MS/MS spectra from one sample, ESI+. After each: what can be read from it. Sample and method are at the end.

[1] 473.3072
peak 473.3077 45 C21H41N6O6+ (precursor)
peak 456.2831 10 C21H38N5O6+ (NH3 lost)
peak 327.2025 15 C15H27N4O4+ (C6H14N2O2 lost)
peak 246.1811 26 C11H24N3O3+
peak 229.1382 9
peak 228.1344 46 C10H18N3O3+
peak 215.1370 9
peak 211.1074 10 C10H15N2O3+
peak 201.1422 11
peak 200.1382 100 C9H18N3O2+
peak 187.1086 10 C8H15N2O3+
peak 183.1134 17 C9H15N2O2+
peak 175.1197 16 C6H15N4O2+
peak 155.1181 14 C8H15N2O+
peak 147.1127 22 C6H15N2O2+
peak 141.1017 14 C7H13N2O+
peak 130.0860 12 C6H12NO2+
peak 129.1020 26 C6H13N2O+
What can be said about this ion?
C21H41N6O6+; most likely C21H40N6O6 as [M+H]+. No structure assigned. Likely class: Polypeptides. Estimated probability 0.96. Observed at 33 s.
Ranked candidates for C21H40N6O6 [M+H]+: CC(C)CC(NC(=O)C(N)CC(N)=O)C(=O)NC(C(=O)NC(CCCCN)C(=O)O)C(C)C (in silico): 0.08 | CCC(C)C(NC(=O)C(N)CC(N)=O)C(=O)NC(C(=O)NC(CCCCN)C(=O)O)C(C)C (in silico): 0.06 | none of these: 0.86

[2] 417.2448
peak 417.2449 100 C17H33N6O6+ (precursor)
peak 399.2303 10
peak 382.2193 6
peak 288.2036 8 C12H26N5O3+ (C5H7NO3 lost)
peak 272.1761 7
peak 271.1756 27 C12H23N4O3+ (C5H10N2O3 lost)
peak 225.1235 13 C11H17N2O3+ (C6H16N4O3 lost)
peak 201.1221 7
peak 197.1273 12 C10H17N2O2+
peak 175.1186 57 C6H15N4O2+
peak 173.1276 13 C8H17N2O2+
peak 158.0928 20 C6H12N3O2+
peak 156.1118 23
peak 155.1187 7 C8H15N2O+
peak 130.0949 6
peak 116.0713 8 C5H10NO2+
peak 115.0864 8 C5H11N2O+
peak 112.0890 7
What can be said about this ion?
C17H33N6O6+; most likely C17H32N6O6 as [M+H]+. No structure assigned. Estimated probability 0.94. Observed at 44 s.

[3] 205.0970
peak 188.0700 18 C11H10NO2+ (NH3 lost)
peak 170.0594 24 C11H8NO+ (H2O + NH3 lost)
peak 159.0907 21 C10H11N2+ tryptophan immonium
peak 147.0627 14
peak 146.0599 100 C9H8NO+ (C2H5NO lost)
peak 145.0840 7
peak 144.0802 46 C10H10N+ (CH3NO2 lost)
peak 143.0724 62 C10H9N+•
peak 142.0647 35 C10H8N+ (CH5NO2 lost)
peak 132.0805 34 C9H10N+ from *Cc1c[nH]c2ccccc12
peak 130.0645 24 C9H8N+ indolylmethyl (quinolinium)
peak 120.0809 9
peak 119.0683 9
peak 118.0657 97 C8H8N+ from *c1c[nH]c2ccccc12
peak 117.0583 25 C8H7N+•
peak 116.0596 5
peak 115.0545 31 C9H7+ (C2H6N2O2 lost)
peak 103.0547 8
What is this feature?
Level 2: Tryptophan | C11H12N2O2 | [M+H]+ | NC(Cc1c[nH]c2ccccc12)C(=O)O. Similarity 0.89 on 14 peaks. Observed at 54 s.

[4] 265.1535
peak 215.1374 4 C10H19N2O3+ (C4H2 lost)
peak 207.1056 4
peak 188.0424 4
peak 176.0871 4
peak 175.1169 6
peak 163.0878 4
peak 152.1469 4
peak 147.0617 5
peak 144.9840 5
peak 136.0751 4 C8H10NO+ (C6H11NO2 lost)
peak 129.1013 8 C6H13N2O+ (C8H8O2 lost)
peak 121.0845 12
peak 120.0810 100 C8H10N+ (C6H11NO3 lost)
peak 118.0606 4
peak 116.0697 4
peak 112.0064 4
peak 103.0546 23 C8H7+ (C6H14N2O3 lost)
peak 93.0661 5 C2H9N2O2+ (C12H12O lost)
What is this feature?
C14H21N2O3+; most likely C14H20N2O3 as [M+H]+. No structure assigned. Estimated probability 0.97. Observed at 94 s.

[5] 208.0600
peak 176.0982 3
peak 164.0697 3
peak 163.0581 17
peak 162.0548 100 C9H8NO2+ (CH2O2 lost)
peak 158.0932 3
peak 145.0477 6
peak 144.0439 34 C9H6NO+ (CH2O2 + H2O lost)
peak 135.0630 3
peak 134.0599 17 C8H8NO+ (C2H2O3 lost)
peak 133.0581 4
peak 130.1617 3
peak 120.0797 5 C8H10N+ (C2O4 lost)
peak 117.0568 4
peak 116.0500 27 C8H6N+ (C2H4O4 lost)
peak 107.0478 4
peak 106.0662 7 C7H8N+ (C3H2O4 lost)
peak 96.0434 4
peak 91.0584 3
Identity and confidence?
Ion formula C10H10NO4+; adduct and structure open. Estimated probability 1.00. Observed at 99 s.

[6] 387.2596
peak 331.1928 10
peak 270.1810 7 C13H24N3O3+ (C5H11NO2 lost)
peak 244.1601 7
peak 217.1538 29 C10H21N2O3+ (C8H14N2O2 lost)
peak 201.1198 8
peak 200.1413 8
peak 197.1248 10 C5H17N4O4+ (C13H18O lost)
peak 175.1209 14
peak 171.1480 14 C9H19N2O+
peak 171.1116 51 C8H15N2O2+
peak 147.1124 11 C6H15N2O2+
peak 144.1203 13
peak 143.1170 100 C7H15N2O+
peak 136.0754 11 C8H10NO+
peak 130.0891 8
peak 129.1023 11 C6H13N2O+
peak 120.0805 10 C8H10N+
peak 110.0718 14 C5H8N3+
Best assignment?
C18H35N4O5+; most likely C18H34N4O5 as [M+H]+. No structure assigned. Estimated probability 0.95. Observed at 166 s.
Ranked candidates for C18H34N4O5 [M+H]+: CC(N)C(=O)NC(C(=O)NC(C(=O)NC(C(=O)O)C(C)C)C(C)C)C(C)C (in silico): 0.16 | none of these: 0.84

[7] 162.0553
peak 162.0543 80 C9H8NO2+ (precursor)
peak 154.0403 3
peak 145.0472 13
peak 144.0439 85 C9H6NO+ (H2O lost)
peak 143.0399 2
peak 134.0575 2
peak 133.0538 1
peak 126.0347 4
peak 118.0569 1
peak 117.0527 12
peak 117.0320 1
peak 116.0498 100 C8H6N+ (CH2O2 lost)
peak 115.9885 1
peak 113.9675 1
peak 99.0228 2
peak 90.0386 1
peak 89.0384 6 C7H5+ (C2H3NO2 lost)
What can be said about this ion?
C9H8NO2+; most likely C9H7NO2 as [M+H]+. No structure assigned. Estimated probability 0.97. Observed at 170 s.
Ranked candidates for C9H7NO2 [M+H]+: 2,4-Quinolinediol, Oc1cc(O)c2ccccc2n1: 0.21 | 2,8-Quinolinediol, O=c1ccc2cccc(O)c2[nH]1: 0.06 | quinoline-2,6-diol, Oc1ccc2nc(O)ccc2c1: 0.04 | 7-hydroxy-1H-quinolin-2-one, O=c1ccc2ccc(O)cc2[nH]1: 0.04 | none of these: 0.65

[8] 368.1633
peak 252.1228 5
peak 251.1202 64 C13H19N2OS+ (C4H7NO3 lost)
peak 237.1231 24 C12H17N2O3+ (C5H9NOS lost)
peak 207.1059 8 C9H19O3S+ (C8H7N3O lost)
peak 206.0991 52 C12H16NS+ (C5H10N2O4 lost)
peak 203.1167 9 C12H15N2O+ (C5H11NO3S lost)
peak 177.1017 5 C10H13N2O+ (C7H13NO3S lost)
peak 175.1175 6
peak 158.0954 16 C11H12N+
peak 156.1020 5 C8H14NO2+
peak 132.0801 13 C9H10N+
peak 130.0663 10
peak 121.0849 9
peak 120.0806 100 C8H10N+
peak 110.0705 5 C5H8N3+
peak 105.0708 10 C8H9+
peak 104.0521 18 C4H10NS+
peak 103.0549 5 C8H7+
Which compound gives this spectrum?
C17H26N3O4S+; most likely C17H25N3O4S as [M+H]+. No structure assigned. Estimated probability 0.97. Observed at 170 s.
Ranked candidates for C17H25N3O4S [M+H]+: Met-Phe-Ala, CSCCC(N)C(=O)NC(Cc1ccccc1)C(=O)NC(C)C(=O)O: 0.47 | none of these: 0.53

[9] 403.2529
peak 385.2460 10 C18H33N4O5+ (H2O lost)
peak 314.2061 20 C15H28N3O4+ (C3H7NO2 lost)
peak 286.1723 12
peak 229.1203 19
peak 219.1327 67 C9H19N2O4+ (C9H16N2O2 lost)
peak 215.1393 12 C10H19N2O3+ (C8H16N2O3 lost)
peak 201.1226 25 C9H17N2O3+
peak 187.1422 21
peak 185.1273 42 C9H17N2O2+
peak 183.1139 11 C9H15N2O2+
peak 173.1277 29 C8H17N2O2+
peak 157.1332 100 C8H17N2O+
peak 155.1178 11 C8H15N2O+
peak 147.1112 10
peak 129.1014 16 C6H13N2O+
peak 120.0810 13 C8H10N+
peak 118.0863 18 C5H12NO2+
peak 110.0712 10 C5H8N3+
Identity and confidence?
C18H35N4O6+; most likely C18H34N4O6 as [M+H]+. No structure assigned. Likely class: Polypeptides. Estimated probability 0.97. Observed at 190 s.
Ranked candidates for C18H34N4O6 [M+H]+: CC(C)CC(NC(=O)C(C)N)C(=O)NC(C(=O)NC(C(=O)O)C(C)C)C(C)O (in silico): 0.08 | CCC(C)C(NC(=O)C(C)N)C(=O)NC(C(=O)NC(C(=O)O)C(C)C)C(C)O (in silico): 0.04 | none of these: 0.88

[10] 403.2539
peak 385.2434 12 C18H33N4O5+ (H2O lost)
peak 314.2065 15 C15H28N3O4+ (C3H7NO2 lost)
peak 229.1168 17 C10H17N2O4+ (C8H18N2O2 lost)
peak 219.1334 76 C9H19N2O4+ (C9H16N2O2 lost)
peak 201.1225 34 C9H17N2O3+
peak 197.1301 12
peak 187.1429 16 C9H19N2O2+
peak 185.1278 53 C9H17N2O2+
peak 183.1113 24 C9H15N2O2+
peak 175.1183 13 C6H15N4O2+
peak 173.1273 39 C8H17N2O2+
peak 158.1358 15
peak 157.1324 100 C8H17N2O+
peak 155.1180 13 C8H15N2O+
peak 129.1013 23 C6H13N2O+
peak 120.0796 20 C8H10N+
peak 118.0859 13 C5H12NO2+
peak 110.0708 16 C5H8N3+
Best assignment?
C18H35N4O6+; most likely C18H34N4O6 as [M+H]+. No structure assigned. Estimated probability 0.96. Observed at 191 s.
Ranked candidates for C18H34N4O6 [M+H]+: CC(C)CC(NC(=O)C(C)N)C(=O)NC(C(=O)NC(C(=O)O)C(C)C)C(C)O (in silico): 0.08 | CCC(C)C(NC(=O)C(C)N)C(=O)NC(C(=O)NC(C(=O)O)C(C)C)C(C)O (in silico): 0.04 | none of these: 0.88

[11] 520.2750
peak 475.1262 19
peak 350.1711 17 C17H24N3O5+ (C8H14N2O2 lost)
peak 332.1606 6 C17H22N3O4+ (C8H16N2O3 lost)
peak 304.0734 16
peak 255.1433 7
peak 245.1235 8 C9H17N4O4+
peak 217.1314 7
peak 215.1408 6
peak 204.1046 14
peak 203.1021 100 C8H15N2O4+
peak 201.1205 10
peak 171.1128 24 C8H15N2O2+
peak 159.0762 13 C6H11N2O3+
peak 157.0966 6 C7H13N2O2+
peak 143.1171 25 C7H15N2O+
peak 136.0758 24 C8H10NO+
peak 120.0808 39 C8H10N+
peak 110.0717 7 C5H8N3+
What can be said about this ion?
C25H38N5O7+; most likely C25H37N5O7 as [M+H]+. No structure assigned. Likely class: Polypeptides. Estimated probability 0.91. Observed at 201 s.

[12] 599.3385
peak 510.2884 6 C24H40N5O7+ (C3H7NO2 lost)
peak 398.2079 5
peak 397.2069 31 C18H29N4O6+
peak 372.2304 12
peak 371.2274 49
peak 327.1740 6
peak 326.1702 27 C15H24N3O5+
peak 283.1825 5
peak 282.1801 28 C14H24N3O3+
peak 274.1747 6 C12H24N3O4+
peak 254.1860 12 C13H24N3O2+
peak 229.1183 15
peak 203.1386 21 C9H19N2O3+
peak 201.1236 29 C9H17N2O3+
peak 185.1282 9 C9H17N2O2+
peak 170.0994 11
peak 169.0972 100 C8H13N2O2+
peak 141.1023 30 C7H13N2O+
Best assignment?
C27H47N6O9+; most likely C27H46N6O9 as [M+H]+. No structure assigned. Estimated probability 0.98. Observed at 236 s.

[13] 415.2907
peak 340.1537 7
peak 284.1973 7 C14H26N3O3+ (C6H13NO2 lost)
peak 239.1721 7 C8H23N4O4+ (C12H16O lost)
peak 231.1687 32 C11H23N2O3+ (C9H16N2O2 lost)
peak 199.1768 7
peak 198.0850 7
peak 186.1320 11
peak 185.1639 23 C10H21N2O+
peak 185.1286 74 C9H17N2O2+
peak 175.1165 7
peak 171.1102 7
peak 162.0873 8 C5H12N3O3+
peak 159.0884 8 C5H11N4O2+
peak 158.1378 11
peak 157.1330 100 C8H17N2O+
peak 143.1150 7
peak 136.0769 7
peak 120.0797 19 C8H10N+
What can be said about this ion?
C20H39N4O5+; most likely C20H38N4O5 as [M+H]+. No structure assigned. Likely class: Polypeptides. Estimated probability 0.92. Observed at 250 s.

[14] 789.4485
peak 789.4540 32 C38H61N8O10+ (precursor)
peak 714.4202 27 C36H56N7O8+ (C2H5NO2 lost)
peak 619.3471 30
peak 615.3496 24
peak 597.3333 32
peak 473.2763 25
peak 472.2762 100 C21H38N5O7+
peak 397.2458 34
peak 369.2502 30
peak 332.1562 21
peak 318.1834 24
peak 298.1748 65 C14H24N3O4+
peak 280.1656 50 C14H22N3O3+
peak 270.1802 20 C13H24N3O3+
peak 215.1386 20 C10H19N2O3+
peak 185.0929 40 C8H13N2O3+
peak 171.1125 24 C8H15N2O2+
peak 120.0813 47 C8H10N+
Identity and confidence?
C38H61N8O10+; most likely C38H60N8O10 as [M+H]+. No structure assigned. Estimated probability 0.94. Observed at 285 s.

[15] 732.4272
peak 732.4287 9 C36H58N7O9+ (precursor)
peak 615.3470 10 C31H47N6O7+ (C5H11NO2 lost)
peak 597.3389 11
peak 562.3210 29
peak 416.2580 26
peak 415.2545 100 C19H35N4O6+
peak 332.1588 14
peak 318.1843 15 C22H24NO+
peak 314.1491 14 C17H20N3O3+
peak 298.1754 31
peak 280.1650 33 C14H22N3O3+
peak 245.1276 10 C14H17N2O2+
peak 231.1708 19 C11H23N2O3+
peak 201.1225 12 C9H17N2O3+
peak 185.0917 35 C8H13N2O3+
peak 171.1127 16 C8H15N2O2+
peak 167.0809 17 C8H11N2O2+
peak 120.0808 30 C8H10N+
Which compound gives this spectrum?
C36H58N7O9+; most likely C36H57N7O9 as [M+H]+. No structure assigned. Estimated probability 0.92. Observed at 296 s.

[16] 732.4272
peak 597.3397 14
peak 562.3251 34
peak 427.2332 15
peak 416.2562 30
peak 415.2536 100
peak 397.2445 15
peak 314.1472 16
peak 298.1756 45
peak 280.1644 49 C14H22N3O3+
peak 245.1263 13
peak 231.1689 27
peak 201.1226 25 C9H17N2O3+
peak 185.0911 41 C8H13N2O3+
peak 173.1276 13 C8H17N2O2+
peak 171.1122 18 C8H15N2O2+
peak 167.0819 19 C8H11N2O2+
peak 143.1173 17 C7H15N2O+
peak 120.0802 39 C8H10N+
Best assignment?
C36H58N7O9+; most likely C36H57N7O9 as [M+H]+. No structure assigned. Estimated probability 0.91. Observed at 298 s.

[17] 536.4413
peak 536.4421 100 C31H58N3O4+ (precursor)
peak 520.4203 8
peak 520.2649 6
peak 519.4183 27 C31H55N2O4+ (NH3 lost)
peak 518.4300 10 C31H56N3O3+ (H2O lost)
peak 502.2590 8
peak 501.4026 7 C31H53N2O3+ (H2O + NH3 lost)
peak 484.2509 8
peak 465.3665 5 C27H49N2O4+ (C4H9N lost)
peak 448.3400 5 C27H46NO4+ (C4H12N2 lost)
peak 430.3381 8
peak 429.3481 5
peak 412.3205 9
peak 411.3385 5
peak 395.3086 5
peak 394.3091 7 C24H42O4+•
peak 148.0034 32
peak 120.0815 7 C8H10N+
Which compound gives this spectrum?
Ion formula C31H58N3O4+; adduct and structure open. Likely class: Steroids and steroid derivatives. Estimated probability 0.95. Observed at 305 s.
Ranked candidates for C31H57N3O4 [M+H]+: CC(CCC(=O)NCCCNCCCCN)C1CCC2C3C(O)C(O)C4CC(O)CCC4(C)C3CCC12C (in silico): 0.12 | COC(=O)CCC(C)C1CCC2C3C(O)CC4CC(NCCCNCCCN)CCC4(C)C3CC(O)C12C: 0.04 | none of these: 0.84

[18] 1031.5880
peak 1031.5839 4 C52H91N2O14S2+ (precursor)
peak 604.3076 4
peak 516.2957 4
peak 499.2872 6
peak 498.2851 18
peak 482.2793 9
peak 481.2804 34
peak 480.2773 100
peak 464.2667 5
peak 463.2656 11
peak 462.2660 41
peak 429.2708 10 C19H41O10+
peak 355.2614 6
peak 338.2641 5
peak 337.2517 12
peak 319.2390 5
peak 300.1219 5 C17H18NO4+
peak 126.0208 13
Best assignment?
Ion formula C52H91N2O14S2+; adduct and structure open. Likely class: Steroids and steroid derivatives. Estimated probability 1.00. Observed at 308 s.
Ranked candidates for C26H45NO7S [2M+H]+: taurohyocholic acid, CC(CCC(=O)NCCS(=O)(=O)O)C1CCC2C3C(O)C(O)C4CC(O)CCC4(C)C3CCC12C: 0.30 | none of these: 0.70

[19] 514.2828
peak 480.2760 27
peak 478.2626 19 C26H40NO5S+ (2 H2O lost)
peak 462.2665 51
peak 355.2643 19
peak 353.2485 28
peak 337.2523 55 C24H33O+ (C2H11NO6S lost)
peak 335.2346 49 C24H31O+ (C2H13NO6S lost)
peak 319.2415 31 C24H31+ (C2H13NO7S lost)
peak 317.2267 15
peak 227.1416 32 C16H19O+
peak 208.0629 26 C7H14NO4S+
peak 199.1471 15 C15H19+
peak 185.1305 14
peak 183.1135 15
peak 175.1484 14 C13H19+
peak 161.1315 23 C12H17+
peak 159.1172 19 C12H15+
peak 126.0218 100 C2H8NO3S+
Which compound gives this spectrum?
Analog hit: taurohyocholic acid | CC(CCC(=O)NCCS(=O)(=O)O)C1CCC2C3C(O)C(O)C4CC(O)CCC4(C)C3CCC12C | [M+H-H2O]+ | delta +15.9949 | +O. Ion formula C26H44NO7S+. The scaffold is a hypothesis. Observed at 313 s.

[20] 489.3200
peak 439.3664 35
peak 407.2917 28 C28H39O2+ (CH6O4 lost)
peak 215.1420 30 C15H19O+
peak 205.1212 32 C13H17O2+
peak 199.1470 28 C15H19+
peak 187.1465 51 C14H19+
peak 185.1317 38 C14H17+
peak 177.1245 30
peak 175.1470 27 C13H19+
peak 173.1319 85 C13H17+
peak 171.1169 43 C13H15+
peak 161.1331 100 C12H17+
peak 159.1168 71 C12H15+
peak 157.1007 35 C12H13+
peak 145.1025 44
peak 133.1006 29 C10H13+
peak 119.0847 31 C9H11+
peak 107.0853 34 C8H11+
Identity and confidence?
Ion formula C29H45O6+; adduct and structure open. Estimated probability 1.00. Observed at 340 s.
Ranked candidates for C29H44O6 [M+H]+: CC1(C)CCC2(C(=O)O)CCC3=C(CCC4C3(C)CCC3C4(C)CC(O)C(O)C3(C)C(=O)O)C2C1: 0.15 | none of these: 0.85

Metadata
Organism: Mus musculus
Instrument: maXis
Preparation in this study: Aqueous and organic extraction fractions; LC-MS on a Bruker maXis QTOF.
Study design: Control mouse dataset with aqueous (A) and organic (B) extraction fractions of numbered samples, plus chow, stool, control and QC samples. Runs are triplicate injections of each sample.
Sample: extract: aqueous
Title: Mouse dataset
